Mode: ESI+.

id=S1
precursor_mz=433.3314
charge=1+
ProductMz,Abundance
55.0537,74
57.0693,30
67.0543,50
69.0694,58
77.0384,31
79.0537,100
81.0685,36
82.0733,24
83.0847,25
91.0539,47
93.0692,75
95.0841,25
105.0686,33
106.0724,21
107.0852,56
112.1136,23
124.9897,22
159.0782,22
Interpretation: The ion is C27H45O4+. (p = 0.99). Retention time: 56 s.
Peak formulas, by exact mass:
107.0852 C8H11+
93.0692 C7H9+
91.0539 C7H7+
83.0847 C6H11+
79.0537 C6H7+
77.0384 C6H5+
69.0694 C5H9+
67.0543 C5H7+
57.0693 C4H9+
55.0537 C4H7+

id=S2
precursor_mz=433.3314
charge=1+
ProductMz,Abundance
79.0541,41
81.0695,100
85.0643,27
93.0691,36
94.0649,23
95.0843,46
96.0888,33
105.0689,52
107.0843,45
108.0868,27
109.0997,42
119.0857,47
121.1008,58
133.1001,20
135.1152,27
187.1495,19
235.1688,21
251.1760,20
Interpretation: The ion is C27H45O4+. (p = 0.98). Retention time: 58 s.
Peak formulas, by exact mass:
235.1688 C15H23O2+
133.1001 C10H13+
121.1008 C9H13+
119.0857 C9H11+
105.0689 C8H9+
93.0691 C7H9+
85.0643 C5H9O+
81.0695 C6H9+
79.0541 C6H7+

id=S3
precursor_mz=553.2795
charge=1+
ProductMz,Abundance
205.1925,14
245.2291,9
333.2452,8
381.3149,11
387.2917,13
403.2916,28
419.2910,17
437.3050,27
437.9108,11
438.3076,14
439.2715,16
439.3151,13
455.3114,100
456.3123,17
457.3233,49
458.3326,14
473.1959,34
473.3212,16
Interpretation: The ion is C27H46NaO8S+. (p = 0.93). Retention time: 59 s.
Peak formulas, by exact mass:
473.3212 C27H46NaO5+ (SO3 lost)
455.3114 C27H44NaO4+ (H2O4S lost)
439.2715 C21H43O7S+
437.3050 C24H46NaO3S+
387.2917 C22H43O3S+
333.2452 C18H37O3S+
245.2291 C15H33S+

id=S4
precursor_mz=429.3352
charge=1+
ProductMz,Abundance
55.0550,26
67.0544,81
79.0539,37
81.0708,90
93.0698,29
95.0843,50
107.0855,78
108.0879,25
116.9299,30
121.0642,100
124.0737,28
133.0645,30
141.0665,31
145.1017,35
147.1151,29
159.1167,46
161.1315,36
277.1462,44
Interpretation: The ion is C28H45O3+. (p = 0.98). Retention time: 60 s.
Peak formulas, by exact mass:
161.1315 C12H17+
159.1167 C12H15+
145.1017 C11H13+
133.0645 C9H9O+
121.0642 C8H9O+
107.0855 C8H11+
93.0698 C7H9+
81.0708 C6H9+
79.0539 C6H7+
67.0544 C5H7+
55.0550 C4H7+

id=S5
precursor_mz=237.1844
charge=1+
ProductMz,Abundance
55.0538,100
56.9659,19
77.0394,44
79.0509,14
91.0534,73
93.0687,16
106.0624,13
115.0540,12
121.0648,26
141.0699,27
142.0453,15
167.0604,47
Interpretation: The ion is C15H25O2+. (p = 0.96). Retention time: 62 s.
Peak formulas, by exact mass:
121.0648 C8H9O+
115.0540 C9H7+
91.0534 C7H7+
77.0394 C6H5+
55.0538 C4H7+

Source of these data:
Organism or sample type: Tunicata
MS platform: 6545 Q-TOF LC/MS
Preparation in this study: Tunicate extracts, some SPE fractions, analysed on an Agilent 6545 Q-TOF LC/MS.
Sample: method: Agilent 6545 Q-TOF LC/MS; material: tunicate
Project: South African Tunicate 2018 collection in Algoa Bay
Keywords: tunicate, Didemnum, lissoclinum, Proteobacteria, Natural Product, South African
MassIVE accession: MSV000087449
